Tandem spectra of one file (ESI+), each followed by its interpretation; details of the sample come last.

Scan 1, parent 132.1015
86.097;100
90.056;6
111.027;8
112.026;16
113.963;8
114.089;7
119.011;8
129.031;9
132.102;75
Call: Ion C6H14NO2+, likely [M+H]+ of C6H13NO2; structure open. Estimated probability 0.97. RT 368 s.
Assigned peaks: 132.102 = C6H14NO2+ precursor; 90.056 = C3H8NO2+; 86.097 = C5H12N+
Structure candidates for C6H13NO2 [M+H]+, most likely first: Leucine, CC(C)CC(N)C(=O)O (0.15); Isoleucine, CCC(C)C(N)C(=O)O (0.05); other (0.80)

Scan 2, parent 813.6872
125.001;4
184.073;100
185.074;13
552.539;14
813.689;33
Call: SM 42:2;O2, C47H93N2O6P, [M+H]+; sphingomyelin by its class-specific fragments. RT 598 s.
Assigned peaks: 813.689 = C47H94N2O6P+ precursor; 184.073 = C5H15NO4P+; 125.001 = C2H6O4P+

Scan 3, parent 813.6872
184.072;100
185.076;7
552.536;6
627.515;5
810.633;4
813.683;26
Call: SM 42:2;O2, C47H93N2O6P, [M+H]+; sphingomyelin by its class-specific fragments. Only the total of carbons and double bonds is known. RT 605 s.
Assigned peaks: 813.683 = C47H94N2O6P+ precursor; 552.536 = C35H70NO3+; 184.072 = C5H15NO4P+

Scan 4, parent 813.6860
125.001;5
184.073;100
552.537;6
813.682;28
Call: Fragments are those of a sphingomyelin. Mass fits SM 42:2;O2, C47H93N2O6P, as [M+H]+. RT 612 s.
Assigned peaks: 813.682 = C47H94N2O6P+ precursor; 552.537 = C35H70NO3+; 184.073 = C5H15NO4P+; 125.001 = C2H6O4P+

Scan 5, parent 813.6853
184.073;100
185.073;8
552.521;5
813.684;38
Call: sphingomyelin; SM 42:2;O2; C47H93N2O6P; [M+H]+. Only the total of carbons and double bonds is known. RT 613 s.
Assigned peaks: 813.684 = C47H94N2O6P+ precursor; 184.073 = C5H15NO4P+

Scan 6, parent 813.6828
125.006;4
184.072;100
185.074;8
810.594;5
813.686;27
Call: sphingomyelin; SM 42:2;O2; C47H93N2O6P; [M+H]+. Only the total of carbons and double bonds is known. RT 645 s.
Assigned peaks: 813.686 = C47H94N2O6P+ precursor; 184.072 = C5H15NO4P+

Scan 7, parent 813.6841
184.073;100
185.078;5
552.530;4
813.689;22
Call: Level 3: SM 42:2;O2 | C47H93N2O6P | [M+H]+. RT 651 s.
Assigned peaks: 813.689 = C47H94N2O6P+ precursor; 184.073 = C5H15NO4P+

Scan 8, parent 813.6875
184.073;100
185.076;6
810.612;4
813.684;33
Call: Level 3: SM 42:2;O2 | C47H93N2O6P | [M+H]+. RT 653 s.
Assigned peaks: 813.684 = C47H94N2O6P+ precursor; 184.073 = C5H15NO4P+

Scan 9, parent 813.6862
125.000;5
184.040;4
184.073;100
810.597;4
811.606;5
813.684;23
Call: Level 3: SM 42:2;O2 | C47H93N2O6P | [M+H]+. Only the total of carbons and double bonds is known. RT 684 s.
Assigned peaks: 813.684 = C47H94N2O6P+ precursor; 184.073 = C5H15NO4P+; 184.040 = C11H6NO2+; 125.000 = C2H6O4P+

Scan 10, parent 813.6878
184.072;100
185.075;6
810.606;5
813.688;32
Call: Fragments are those of a sphingomyelin. Mass fits SM 42:2;O2, C47H93N2O6P, as [M+H]+. RT 686 s.
Assigned peaks: 813.688 = C47H94N2O6P+ precursor; 184.072 = C5H15NO4P+

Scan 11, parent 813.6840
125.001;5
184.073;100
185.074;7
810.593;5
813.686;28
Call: sphingomyelin; SM 42:2;O2; C47H93N2O6P; [M+H]+. RT 688 s.
Assigned peaks: 813.686 = C47H94N2O6P+ precursor; 184.073 = C5H15NO4P+; 125.001 = C2H6O4P+

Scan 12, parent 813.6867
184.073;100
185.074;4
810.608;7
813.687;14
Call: [M+H]+ of SM 42:2;O2, C47H93N2O6P (rule-based lipid annotation). Sum composition; the individual chains are not resolved. RT 693 s.
Assigned peaks: 813.687 = C47H94N2O6P+ precursor; 184.073 = C5H15NO4P+

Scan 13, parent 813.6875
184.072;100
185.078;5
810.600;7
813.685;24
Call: Level 3: SM 42:2;O2 | C47H93N2O6P | [M+H]+. Only the total of carbons and double bonds is known. RT 699 s.
Assigned peaks: 813.685 = C47H94N2O6P+ precursor; 184.072 = C5H15NO4P+

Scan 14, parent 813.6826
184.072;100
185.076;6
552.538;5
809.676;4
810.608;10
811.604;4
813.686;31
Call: Fragments are those of a sphingomyelin. Mass fits SM 42:2;O2, C47H93N2O6P, as [M+H]+. Sum composition; the individual chains are not resolved. RT 700 s.
Assigned peaks: 813.686 = C47H94N2O6P+ precursor; 552.538 = C35H70NO3+; 184.072 = C5H15NO4P+

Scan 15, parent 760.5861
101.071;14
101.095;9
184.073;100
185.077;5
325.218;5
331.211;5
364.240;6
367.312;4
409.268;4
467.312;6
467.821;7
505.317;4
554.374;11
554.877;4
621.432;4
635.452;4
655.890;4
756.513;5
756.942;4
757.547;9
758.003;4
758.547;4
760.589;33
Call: Fragments are those of a phosphatidylcholine. Mass fits PC 34:1, C42H82NO8P, as [M+H]+. RT 700 s.
Assigned peaks: 760.589 = C42H83NO8P+ precursor; 467.312 = C23H48O7P+; 325.218 = C22H29O2+; 184.073 = C5H15NO4P+; 101.095 = C6H13O+

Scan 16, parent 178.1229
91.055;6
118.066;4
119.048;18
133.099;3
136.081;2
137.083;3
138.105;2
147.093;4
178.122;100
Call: Ion C11H16NO+, likely [M+H]+ of C11H15NO; structure open. Estimated probability 0.95. RT 876 s.
Assigned peaks: 178.122 = C11H16NO+ precursor; 119.048 = C8H7O+; 118.066 = C8H8N+; 91.055 = C7H7+

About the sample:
MS platform: maXis
Run type: blank
Study: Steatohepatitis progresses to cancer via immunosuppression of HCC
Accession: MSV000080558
